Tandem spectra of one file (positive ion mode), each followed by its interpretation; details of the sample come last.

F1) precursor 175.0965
1) (55.0552; 125) <C4H7+>
2) (69.0707; 129) <C5H9+>
3) (83.0862; 999) <C6H11+ loss of C2H4O4>
4) (111.0810; 441) <C7H11O+ loss of CH2O2 + H2O>
5) (129.0914; 79) <C7H13O2+ loss of CH2O2>
6) (139.0757; 77) <C8H11O2+ loss of 2 H2O>
7) (157.0862; 262) <C8H13O3+ loss of H2O>
8) (175.0970; 237) <C8H15O4+ (precursor)>
Assignment: C8H14O4, seen as [M+H]+. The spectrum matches Suberic acid, O=C(O)CCCCCCC(=O)O (MSI level 2). In shorthand, FA 8:1;O2. Eluted at 11.7 min.

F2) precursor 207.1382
1) (85.0656; 144) <C5H9O+>
2) (87.0449; 686) <C4H7O2+>
3) (95.0863; 999) <C7H11+>
4) (103.0219; 221)
5) (105.0705; 178) <C8H9+>
6) (107.0862; 237) <C8H11+>
7) (119.0861; 398) <C9H11+ loss of C4H8O2>
8) (123.0810; 485) <C8H11O+ loss of C5H8O>
9) (133.1018; 159) <C10H13+ loss of C3H6O2>
10) (135.1173; 152) <C10H15+ loss of C3H4O2>
11) (137.0966; 161) <C9H13O+ loss of C4H6O>
12) (147.1174; 162) <C11H15+ loss of C2H4O2>
13) (149.0966; 327) <C10H13O+ loss of C3H6O>
14) (161.0967; 271) <C11H13O+ loss of C2H6O>
15) (161.1330; 859) <C12H17+ loss of CH2O2>
16) (189.0916; 139)
17) (189.1281; 333) <C13H17O+ loss of H2O>
18) (207.1387; 423) <C13H19O2+ (precursor)>
Assignment: The ion is C13H19O2+. Eluted at 11.7 min.

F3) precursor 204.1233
1) (67.0552; 49) <C5H7+>
2) (70.0661; 81) <C4H8N+>
3) (71.0865; 74) <C5H11+>
4) (81.0708; 101) <C6H9+>
5) (85.0656; 69) <C5H9O+>
6) (86.0972; 581) <C5H12N+>
7) (88.0765; 595) <C4H10NO+>
8) (90.0558; 74) <C3H8NO2+>
9) (99.0812; 68) <C6H11O+>
10) (101.0604; 57) <C5H9O2+>
11) (106.0869; 999) <C4H12NO2+ loss of C5H6O2>
12) (109.0655; 83) <C7H9O+ loss of C2H9NO3>
13) (109.1020; 52) <C8H13+ loss of CH5NO4>
14) (132.1026; 49) <C6H14NO2+ loss of C3H4O2>
15) (133.1017; 58)
16) (143.1072; 330) <C8H15O2+ loss of CH3NO2>
17) (158.1180; 372) <C8H16NO2+ loss of CH2O2>
18) (169.0866; 93) <C9H13O3+ loss of H2O + NH3>
Assignment: The ion is C9H18NO4+. Eluted at 11.7 min.

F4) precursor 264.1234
1) (108.0814; 83) <C7H10N+>
2) (118.0869; 179) <C5H12NO2+>
3) (121.0529; 45)
4) (122.0607; 72) <C7H8NO+>
5) (147.0445; 999) <C9H7O2+>
6) (152.0710; 361) <C8H10NO2+>
7) (162.0553; 64) <C9H8NO2+>
8) (162.1281; 104) <C11H16N+>
9) (180.0661; 52) <C9H10NO3+ loss of C5H8O>
10) (190.1232; 82) <C12H16NO+ loss of C2H2O3>
11) (208.1339; 189) <C12H18NO2+ loss of C2O2>
12) (218.1183; 80) <C13H16NO2+ loss of CH2O2>
13) (218.1539; 48)
14) (236.1286; 208) <C13H18NO3+ loss of CO>
15) (264.1235; 42) <C14H18NO4+ (precursor)>
Assignment: C14H18NO4+; most likely C14H17NO4 as [M+H]+. No structure assigned. Eluted at 11.7 min.

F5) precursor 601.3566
1) (86.0972; 999) <C5H12N+>
2) (157.1340; 215) <C8H17N2O+>
3) (171.1134; 46) <C8H15N2O2+>
4) (173.0562; 59) <C6H9N2O4+>
5) (185.1291; 146) <C9H17N2O2+>
6) (241.1189; 66) <C11H17N2O4+>
7) (245.1867; 62) <C12H25N2O3+>
8) (258.1456; 212) <C11H20N3O4+>
9) (270.1458; 44) <C12H20N3O4+>
10) (286.1406; 883) <C12H20N3O5+>
11) (354.2037; 41) <C17H28N3O5+>
12) (357.1779; 264) <C15H25N4O6+>
Assignment: C27H49N6O9+; most likely C27H48N6O9 as [M+H]+. No structure assigned. Eluted at 11.7 min.

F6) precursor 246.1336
1) (69.0708; 52) <C5H9+>
2) (86.0972; 999) <C5H12N+>
3) (87.0449; 57) <C4H7O2+>
4) (97.0292; 114) <C5H5O2+>
5) (114.0556; 70) <C5H8NO2+>
6) (121.1018; 86) <C9H13+>
7) (122.1052; 49)
8) (132.0661; 61) <C5H10NO3+>
9) (132.1025; 147) <C6H14NO2+>
10) (133.1017; 70) <C10H13+>
11) (182.1182; 431) <C10H16NO2+ loss of CH2O2 + H2O>
12) (193.1231; 50)
13) (200.1289; 223) <C10H18NO3+ loss of CH2O2>
14) (211.1337; 40)
Assignment: C11H20NO5+; most likely C11H19NO5 as [M+H]+. No structure assigned. Likely class: Carboxylic acids and derivatives. Eluted at 11.7 min.

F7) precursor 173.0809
1) (57.0709; 71) <C4H9+>
2) (67.0551; 45) <C5H7+>
3) (71.0500; 75) <C4H7O+>
4) (85.0656; 69) <C5H9O+ loss of C3H4O3>
5) (87.0448; 999) <C4H7O2+ loss of C4H6O2>
6) (95.0862; 60) <C7H11+ loss of CH2O4>
7) (99.0447; 109) <C5H7O2+ loss of C3H6O2>
8) (109.1017; 74)
9) (113.0603; 70) <C6H9O2+ loss of C2H4O2>
10) (155.1070; 160)
Assignment: The ion is C8H13O4+. Eluted at 11.6 min.

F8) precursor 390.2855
1) (62.0610; 98) <C2H8NO+>
2) (86.0609; 154) <C4H8NO+>
3) (86.0972; 84) <C5H12N+>
4) (99.0812; 71) <C6H11O+>
5) (104.0713; 999) <C4H10NO2+>
6) (109.1020; 65) <C8H13+>
7) (139.1122; 117) <C9H15O+>
8) (149.0239; 109) <C8H5O3+>
9) (151.1123; 203) <C10H15O+>
10) (156.1388; 338) <C9H18NO+>
11) (173.1180; 71) <C9H17O3+>
12) (174.1495; 643) <C9H20NO2+>
13) (204.1604; 101) <C10H22NO3+>
14) (228.1601; 117) <C12H22NO3+>
15) (246.1708; 129) <C12H24NO4+>
16) (293.2123; 544) <C18H29O3+ loss of C2H11NO3>
17) (354.2649; 76) <C20H36NO4+ loss of 2 H2O>
18) (372.2753; 265) <C20H38NO5+ loss of H2O>
Assignment: Best ion formula, uncertain: C20H40NO6+. Eluted at 11.7 min.

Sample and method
Species: Mus musculus
Instrument: Q-Exactive
Study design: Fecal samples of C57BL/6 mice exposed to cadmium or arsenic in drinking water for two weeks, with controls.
Strain: C57BL/6
Time: 2 weeks exposure
Medium: drinking water
Material: feces
Method: nanoLC Q-Exactive positive DDA
Data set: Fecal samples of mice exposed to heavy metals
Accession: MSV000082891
